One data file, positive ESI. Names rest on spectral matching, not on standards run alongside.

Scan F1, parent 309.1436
	292.1207|5
	246.1127|3
	186.0912|5 = C12H12NO+
	178.0579|2
	177.0544|30 = C10H9O3+
	167.0902|2
	166.0861|51 = C9H12NO2+
	149.0597|4 = C9H9O2+
	147.0438|26 = C9H7O2+
	145.0281|9 = C9H5O2+
	144.0654|16 = C6H10NO3+
	136.0618|5
	131.0490|5 = C9H7O+
	127.0391|3
	123.0551|5 = C6H7N2O+
	121.0845|4
	120.0807|100 = C8H10N+
	116.0708|4
	97.0285|3
	86.0966|3
	85.0287|3
	84.0808|4
	84.0444|29 = C4H6NO+
	72.0811|2
	70.0656|4
	69.0339|4
Likely formula C15H20N2O5 ([M+H]+, ion C15H21N2O5+). Estimated probability 0.98. Eluted at 140 s.
Chance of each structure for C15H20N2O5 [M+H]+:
COC(=O)C(N)CCC(=O)NC(Cc1ccccc1)C(=O)O (in silico), p=15%
not listed, p=85%

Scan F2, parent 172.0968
	172.0968|61 = C8H14NO3+ (precursor)
	154.1337|3
	154.0861|22 = C8H12NO2+ (H2O lost)
	149.0118|2
	148.9770|5
	145.0645|3
	143.1180|3
	130.9662|3
	126.0912|3
	116.0342|23 = C4H6NO3+ (C4H8 lost)
	112.1121|2
	112.0757|24 = C6H10NO+ (C2H4O2 lost)
	105.0328|2
	104.0341|100 = C3H6NO3+ (C5H8 lost)
	98.0236|4 = C4H4NO2+ (C4H10O lost)
	89.0709|9
	87.0077|5 = C3H3O3+ (C5H11N lost)
	86.0964|59 = C5H12N+ (C3H2O3 lost)
	84.0808|5 = C5H10N+ (C3H4O3 lost)
	84.0444|2
	83.0856|4
	72.0810|16 = C4H10N+
	72.0447|6 = C3H6NO+
	70.0737|2
	70.0654|4
	69.0702|93 = C5H9+
	55.0546|2
The ion is C8H14NO3+. Estimated probability 0.99. Eluted at 127 s.

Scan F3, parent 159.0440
	159.0439|47 = C10H7O2+ (precursor)
	132.0524|5
	131.0490|100 = C9H7O+ (CO lost)
	130.0650|2
	105.0334|2
	104.0573|2
	103.0752|5
	103.0541|64 = C8H7+ (C2O2 lost)
	85.0648|9
	57.0703|15
	57.0339|7
The ion is C10H7O2+. Estimated probability 1.00. Eluted at 139 s.
Chance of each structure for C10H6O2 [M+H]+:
1,4-Naphthoquinone, O=C1C=CC(=O)c2ccccc21, p=30%
1,2-Naphthoquinone, O=C1C=Cc2ccccc2C1=O, p=21%
3-methylideneindene-1,2-dione, C=C1C(=O)C(=O)c2ccccc21, p=3%
not listed, p=46%

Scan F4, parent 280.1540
	280.1536|100 = C15H22NO4+ (precursor)
	263.2114|6
	263.1479|5
	262.1433|84 = C15H20NO3+ (H2O lost)
	244.1329|10 = C15H18NO2+ (2 H2O lost)
	234.1485|28 = C14H20NO2+ (CH2O2 lost)
	221.0806|27 = C12H13O4+ (C3H9N lost)
	218.1535|5 = C14H20NO+ (CH2O3 lost)
	216.1381|13 = C14H18NO+ (CH2O2 + H2O lost)
	209.1649|5
	194.1536|7 = C12H20NO+ (C3H2O3 lost)
	192.1380|30 = C12H18NO+ (C3H4O3 lost)
	177.0540|3 = C10H9O3+
	166.0858|4 = C9H12NO2+
	164.1070|4 = C10H14NO+
	150.0550|2
	147.0917|9
	122.0596|3
	120.0806|4 = C8H10N+
	120.0441|4 = C7H6NO+
	114.0914|5 = C6H12NO+
	108.0443|44 = C6H6NO+
	104.0526|5
	96.0443|2
	86.0963|2
	85.0283|3
	84.0808|5 = C5H10N+
	81.0699|2
	72.0810|15 = C4H10N+
	70.0653|5 = C4H8N+
	56.0499|3
The ion is C15H22NO4+. Estimated probability 1.00. Eluted at 134 s.

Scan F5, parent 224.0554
	224.0554|100 = C10H10NO5+ (precursor)
	207.0658|4
	206.1175|47
	196.0605|21 = C9H10NO4+ (CO lost)
	188.1069|4
	181.0370|13 = C8H7NO4+•
	180.0641|4
	180.0290|16 = C8H6NO4+ (C2H4O lost)
	179.0576|64 = C9H9NO3+•
	178.1225|23
	178.0721|4
	178.0500|6 = C9H8NO3+ (CH2O2 lost)
	175.0388|5
	166.0135|22 = C7H4NO4+ (C3H6O lost)
	165.0419|5
	164.0339|15 = C8H6NO3+ (C2H4O2 lost)
	162.0548|13 = C9H8NO2+ (CH2O3 lost)
	153.0546|4 = C8H9O3+ (C2HNO2 lost)
	153.0419|12 = C7H7NO3+•
	150.0182|4 = C7H4NO3+ (C3H6O2 lost)
	137.0471|36 = C7H7NO2+•
	136.0393|13 = C7H6NO2+ (C3H4O3 lost)
	125.0598|13 = C7H9O2+ (C3HNO3 lost)
	125.0470|7 = C6H7NO2+•
	124.0393|7 = C6H6NO2+
	123.0441|14 = C7H7O2+
	122.0600|5 = C7H8NO+
	110.0598|4 = C6H8NO+
	110.0362|12 = C6H6O2+•
	109.0525|6
	108.0443|7 = C6H6NO+
	107.0366|4
	95.0490|4 = C6H7O+
	92.0495|4 = C6H6N+
	84.0809|4
	80.0496|7 = C5H6N+
The ion is C10H10NO5+. Estimated probability 1.00. Eluted at 131 s.

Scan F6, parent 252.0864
	234.1248|26
	234.0770|4
	210.0691|9
	205.1404|2
	138.0544|4
	136.0617|2
	134.0447|90 = C4H8NO4+
	122.0961|5
	120.0807|4
	116.0342|25 = C4H6NO3+
	105.0697|14
	92.0574|2
	91.0542|100 = C7H7+ benzyl/tropylium
	88.0393|56 = C3H6NO2+
	86.0965|2
	85.0284|6
	84.0808|4
	84.0442|3
	74.0239|16 = C2H4NO2+
	70.0653|4
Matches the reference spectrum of Phenylacetylaspartic acid. Formula C12H13NO5, ion [M+H]+, structure O=C(O)CC(NC(=O)Cc1ccccc1)C(=O)O. Compound class: Carboxylic acids and derivatives. Eluted at 127 s.

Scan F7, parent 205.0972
	189.0739|4
	188.0704|100 = C11H10NO2+ (NH3 lost)
	170.0599|5 = C11H8NO+ (H2O + NH3 lost)
	159.0917|11 = C10H11N2+ (CH2O2 lost)
	159.0800|2
	147.0632|3
	146.0599|96 = C9H8NO+ (C2H5NO lost)
	145.0649|2
	144.0807|17 = C10H10N+ (CH3NO2 lost)
	132.0808|5 = C9H10N+ (C2H3NO2 lost)
	118.0651|10 = C8H8N+ (C3H5NO2 lost)
	109.0284|3
	97.0285|3
	85.0284|3
	84.0443|4
	81.0336|2
Putatively Tryptophan (C11H12N2O2, [M+H]+): NC(Cc1c[nH]c2ccccc12)C(=O)O Ambiguous: O=C(O)CNCc1c[nH]c2ccccc12 fits too. Eluted at 134 s.

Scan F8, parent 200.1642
	200.1642|100 = C11H22NO2+ (precursor)
	184.1691|2
	183.1488|4
	182.1534|2
	165.1383|3
	156.1380|3
	155.1624|4
	154.1589|96 = C10H20N+ (CH2O2 lost)
	154.0860|3
	141.0905|3
	141.0496|6
	140.0464|4
	105.0698|19 = C8H9+ (C3H13NO2 lost)
	86.0964|12 = C5H12N+
	84.0807|7 = C5H10N+
	74.0966|4 = C4H12N+
	72.0809|3
	70.0654|8 = C4H8N+
	69.0701|2
Likely formula C11H21NO2 ([M+H]+, ion C11H22NO2+). Class: Carboxylic acids and derivatives. Estimated probability 0.89. Eluted at 140 s.

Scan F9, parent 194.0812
	194.0811|23 = C10H12NO3+ (precursor)
	177.0545|36 = C10H9O3+ (NH3 lost)
	175.1120|5
	167.0895|3
	167.0704|5 = C9H11O3+ (HCN lost)
	166.0862|100 = C9H12NO2+ (CO lost)
	166.0497|8 = C8H8NO3+ (C2H4 lost)
	164.0705|9 = C9H10NO2+ (CH2O lost)
	163.0751|5
	161.0596|3
	150.1277|3
	149.0593|3
	148.0756|14 = C9H10NO+ (CH2O2 lost)
	147.1165|4
	145.0285|16 = C9H5O2+ (CH7NO lost)
	137.0788|3
	136.0756|50 = C8H10NO+ (C2H2O2 lost)
	135.0801|3
	135.0440|55 = C8H7O2+ (C2H5NO lost)
	134.1046|10
	133.1011|44
	133.0644|4 = C9H9O+ (CH3NO2 lost)
	131.0853|4
	120.0810|7 = C8H10N+ (C2H2O3 lost)
	110.0599|3
	108.0443|67 = C6H6NO+ (C4H6O2 lost)
	107.0491|12 = C7H7O+ (C3H5NO2 lost)
	106.0649|3
	105.0698|10 = C8H9+ (C2H3NO3 lost)
	95.0490|4 = C6H7O+ (C4H5NO2 lost)
	93.0696|3
	91.0542|10 = C7H7+
	87.0441|86 = C4H7O2+
	80.0496|17 = C5H6N+
	69.0336|3
	58.0656|15 = C3H8N+
The ion is C10H12NO3+. Estimated probability 0.99. Eluted at 128 s.
Chance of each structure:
4-[2-formyl-5-(hydroxymethyl)pyrrol-1-yl]butanoic acid, O=Cc1ccc(CO)n1CCCC(=O)O as [M+H-H2O]+, p=49%
CCC1C(=O)OCc2ccc(C=O)n21 as [M+H]+, p=9%
not listed, p=42%

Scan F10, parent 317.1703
	317.1730|18 = C14H25N2O6+ (precursor)
	300.1223|19
	282.1334|3
	272.1498|2
	258.1336|4 = C12H20NO5+ (C2H5NO lost)
	255.1417|7
	254.1385|100 = C13H20NO4+ (CH5NO2 lost)
	253.1909|3
	240.1232|3
	236.1283|7 = C13H18NO3+ (CH7NO3 lost)
	212.1281|27 = C11H18NO3+
	210.1488|17 = C12H20NO2+
	194.1175|30 = C11H16NO2+
	188.0704|2
	184.1328|4 = C10H18NO2+
	167.1066|3
	166.1225|3
	152.0703|3
	146.0599|8 = C9H8NO+
	142.0863|4 = C7H12NO2+
	133.0608|6 = C4H9N2O3+
	132.0292|5 = C4H6NO4+
	130.0859|2
	130.0497|3
	129.1022|3
	125.0961|3
	124.0394|2
	121.1011|3
	107.0492|3
	97.1010|2
	86.0965|4
	86.0238|2
	84.0809|9 = C5H10N+
	84.0444|3
	72.0811|4
	70.0655|5 = C4H8N+
Likely formula C14H24N2O6 ([M+H]+, ion C14H25N2O6+). Estimated probability 0.94. Eluted at 131 s.

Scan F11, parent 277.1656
	277.1653|69 = C14H21N4O2+ (precursor)
	260.1391|19 = C14H18N3O2+ (NH3 lost)
	235.1438|2 = C13H19N2O2+ (CH2N2 lost)
	218.1176|14 = C13H16NO2+ (CH5N3 lost)
	217.1619|2
	217.1337|12 = C13H17N2O+ (CH4N2O lost)
	216.1595|12
	198.1487|5
	148.0475|5
	147.0440|100 = C9H7O2+
	131.1292|3 = C5H15N4+
	128.0704|2
	119.0491|2 = C8H7O+
	115.0865|12 = C5H11N2O+
	114.1026|28 = C5H12N3+
	72.0810|4 = C4H10N+
	70.0653|3
Tentative: Coumaroyl agmatine (C14H20N4O2, [M+H]+), NC(N)=NCCCCNC(=O)C=Cc1ccc(O)cc1, or a close isomer. Class: Cinnamic acids and derivatives. Eluted at 135 s.

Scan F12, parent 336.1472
	336.1443|9 = C14H26NO6S+ (precursor)
	290.1409|14 = C13H24NO4S+ (CH2O2 lost)
	272.1493|6 = C13H22NO5+ (CH4OS lost)
	271.1082|7
	244.1180|12 = C11H18NO5+ (C3H8OS lost)
	226.1437|43 = C12H20NO3+
	198.1121|17 = C10H16NO3+
	192.0686|14 = C7H14NO3S+
	189.0739|17 = C12H13S+
	188.0706|12 = C11H10NO2+
	180.1382|8 = C11H18NO+
	177.0544|10 = C10H9O3+
	166.0532|84 = C5H12NO3S+
	159.1020|9 = C8H15O3+
	158.0448|100 = C6H8NO4+
	149.0267|46 = C5H9O3S+
	146.0599|10 = C9H8NO+
	128.0703|8 = C6H10NO2+
	120.0807|11 = C8H10N+
	114.0553|6 = C5H8NO2+
	112.0392|52 = C5H6NO2+
	102.0548|8 = C4H8NO2+
	100.0392|11 = C4H6NO2+
	99.0803|10 = C6H11O+
	86.0964|12 = C5H12N+
	85.0649|10 = C5H9O+
	85.0285|9 = C4H5O2+
	84.0808|12 = C5H10N+
	82.0652|17 = C5H8N+
	75.0265|23 = C3H7S+
	74.0239|36 = C2H4NO2+
	72.0811|6 = C4H10N+
	71.0860|5 = C5H11+
	70.0655|14 = C4H8N+
	57.0704|16 = C4H9+
	56.0500|12 = C3H6N+
Best ion formula, uncertain: C14H26NO6S+. Estimated probability 0.70. Eluted at 138 s.

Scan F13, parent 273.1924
	273.1918|100 = C12H25N4O3+ (precursor)
	256.1653|21 = C12H22N3O3+ (NH3 lost)
	255.1818|2
	215.1469|1
	214.1436|28 = C11H20NO3+ (CH5N3 lost)
	213.1592|10 = C11H21N2O2+ (CH4N2O lost)
	196.1328|2
	195.1491|1 = C11H19N2O+ (CH6N2O2 lost)
	175.1190|30 = C6H15N4O2+ (C6H10O lost)
	170.1536|3 = C10H20NO+
	159.0764|8 = C6H11N2O3+
	158.0923|51 = C6H12N3O2+
	157.1080|1 = C6H13N4O+
	156.0773|1
	142.0499|4
	133.0315|1
	130.0975|5 = C5H12N3O+
	116.1068|4 = C6H14NO+
	116.0705|19 = C5H10NO2+
	115.0865|16 = C5H11N2O+
	114.1025|6 = C5H12N3+
	114.0549|3 = C5H8NO2+
	113.0708|6 = C5H9N2O+
	112.0868|12 = C5H10N3+
	112.0755|6
	99.0802|5 = C6H11O+
	97.0760|2 = C5H9N2+
	95.0602|1 = C5H7N2+
	86.0964|3
	86.0600|28 = C4H8NO+
	84.0807|3
	72.0810|8 = C4H10N+
	71.0858|4 = C5H11+
	71.0493|3 = C4H7O+
	70.0654|28 = C4H8N+
	60.0560|7
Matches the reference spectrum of Arg-C6:0. Formula C12H24N4O3, ion [M+H]+, structure C(CCC(NC(=O)CCCCC)C(=O)O)NC(=N)N. Eluted at 126 s.

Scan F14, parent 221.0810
	221.0805|100 = C12H13O4+ (precursor)
	206.0574|5 = C11H10O4+•
	204.1378|1
	198.9692|2
	178.0577|3
	177.0545|40 = C10H9O3+ (C2H4O lost)
	175.1232|2
	175.1102|1
	175.0738|1
	163.0751|1
	161.1322|1
	161.0957|1
	147.0439|3 = C9H7O2+ (C3H6O2 lost)
	146.0314|1
	145.0282|23 = C9H5O2+ (C3H8O2 lost)
	121.0842|4
	120.0805|1
	119.0488|1
	117.0331|2 = C8H5O+
	112.0392|1
	107.0853|1
	91.0538|1
	90.0546|1
	84.0807|1
	70.0653|1
The ion is C12H13O4+. Estimated probability 0.99. Eluted at 137 s.

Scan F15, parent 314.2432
	314.2423|11 = C16H32N3O3+ (precursor)
	270.2534|5 = C15H32N3O+ (CO2 lost)
	256.1540|3
	227.2114|5 = C13H27N2O+ (C3H5NO2 lost)
	226.1436|3
	225.1594|2
	199.1801|14 = C11H23N2O+
	198.1601|9 = C10H20N3O+
	184.1692|5 = C11H22NO+
	182.1540|2
	181.1334|3
	169.1333|2
	168.0731|3
	167.0699|3
	157.1416|4
	156.1383|100 = C9H18NO+
	155.1178|3
	129.1022|3
	110.0964|8 = C7H12N+
	100.0755|3
	99.0805|4 = C6H11O+
	98.0964|69 = C6H12N+
	87.0441|2
	86.0964|6 = C5H12N+
	84.0809|11 = C5H10N+
	72.0810|66 = C4H10N+
	71.0857|3
	70.0654|9 = C4H8N+
	58.0655|5 = C3H8N+
	56.0498|2
Best ion formula, uncertain: C16H32N3O3+. Estimated probability 0.66. Eluted at 140 s.

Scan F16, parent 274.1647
	274.1643|33 = C13H24NO5+ (precursor)
	238.1435|5 = C13H20NO3+ (2 H2O lost)
	229.1622|6
	228.1594|100 = C12H22NO3+ (CH2O2 lost)
	214.1438|10 = C11H20NO3+ (C2H4O2 lost)
	211.1517|4
	210.1488|76 = C12H20NO2+ (CH2O2 + H2O lost)
	196.1330|15 = C11H18NO2+ (C2H6O3 lost)
	192.1383|6 = C12H18NO+ (CH6O4 lost)
	188.0705|12
	178.1224|2
	167.1060|2
	147.0437|2
	146.0598|7 = C9H8NO+
	144.0803|2
	132.0807|3
	131.0492|4 = C9H7O+
	130.0861|3
	126.0550|4 = C6H8NO2+
	107.0491|3
	103.0544|3
	90.0550|3
	84.0808|5 = C5H10N+
	81.0699|3
	80.0497|3
	70.0654|4 = C4H8N+
Likely formula C13H23NO5 ([M+H]+, ion C13H24NO5+). Class: Carboxylic acids and derivatives. Estimated probability 0.99. Eluted at 136 s.

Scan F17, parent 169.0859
	169.0862|97 = C9H13O3+ (precursor)
	152.0702|14
	151.0751|23 = C9H11O2+ (H2O lost)
	151.0389|15
	148.0507|6
	146.9614|9
	143.0703|20 = C7H11O3+ (C2H2 lost)
	141.0542|16 = C7H9O3+ (C2H4 lost)
	133.0648|4 = C9H9O+ (2 H2O lost)
	128.9510|10
	127.0387|9 = C6H7O3+ (C3H6 lost)
	126.0626|4
	125.0597|100 = C7H9O2+ (C2H4O lost)
	124.0843|5
	124.0756|5
	123.0804|77 = C8H11O+ (CH2O2 lost)
	123.0439|6 = C7H7O2+ (C2H6O lost)
	113.0595|15 = C6H9O2+ (C3H4O lost)
	111.0440|48 = C6H7O2+ (C3H6O lost)
	110.0366|4
	109.0650|11 = C7H9O+ (C2H4O2 lost)
	109.0282|8 = C6H5O2+ (C3H8O lost)
	105.0698|8 = C8H9+ (CH2O2 + H2O lost)
	99.0441|11 = C5H7O2+ (C4H6O lost)
	99.0077|4 = C4H3O3+ (C5H10 lost)
	97.0648|40 = C6H9O+ (C3H4O2 lost)
	95.0854|23 = C7H11+ (C2H2O3 lost)
	95.0492|5 = C6H7O+ (C3H6O2 lost)
	93.0336|9 = C6H5O+ (C3H8O2 lost)
	81.0699|10 = C6H9+ (C3H4O3 lost)
	81.0338|4 = C5H5O+ (C4H8O2 lost)
	79.0544|10 = C6H7+ (C3H6O3 lost)
	70.0653|9
	67.0545|6 = C5H7+
	65.0390|10 = C5H5+
	55.0184|5 = C3H3O+
The ion is C9H13O3+. Estimated probability 0.99. Eluted at 129 s.

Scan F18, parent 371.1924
	354.1666|4
	328.2041|5
	308.1513|6
	269.1314|11
	251.1214|4
	243.1335|15 = C11H19N2O4+
	242.1495|2
	240.0977|45 = C10H14N3O4+
	224.1258|3
	223.1177|4 = C9H19O6+
	223.0720|8 = C10H11N2O4+
	212.1028|25 = C9H14N3O3+
	197.1283|15 = C10H17N2O2+
	195.0763|15 = C9H11N2O3+
	177.0548|3
	167.0812|5 = C8H11N2O2+
	132.1018|34 = C6H14NO2+
	129.1019|2
	129.0657|86 = C5H9N2O2+
	116.0706|4
	101.0709|4
	87.1000|2
	86.0965|53 = C5H12N+
	85.0477|2
	84.0809|7 = C5H10N+
	84.0445|100 = C4H6NO+
	72.0810|6 = C4H10N+
	70.0654|6 = C4H8N+
Likely formula C16H26N4O6 ([M+H]+, ion C16H27N4O6+). Estimated probability 0.81. Eluted at 137 s.
Chance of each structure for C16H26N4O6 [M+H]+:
CC(C)CC(NC(=O)C(CCC(N)=O)NC(=O)C1CCC(=O)N1)C(=O)O (in silico), p=9%
CCC(C)C(NC(=O)C(CCC(N)=O)NC(=O)C1CCC(=O)N1)C(=O)O (in silico), p=3%
not listed, p=88%

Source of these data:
Source given for the study: C57BL/6N
Mass spectrometer: Q Exactive
Extract: methanol-water (1:1)
Time: necropsy
Material: control food
Latitude and longitude as deposited: 42.06 N, 87.67 W
Method: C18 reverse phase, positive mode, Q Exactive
Data set: ONR Primary - Stool
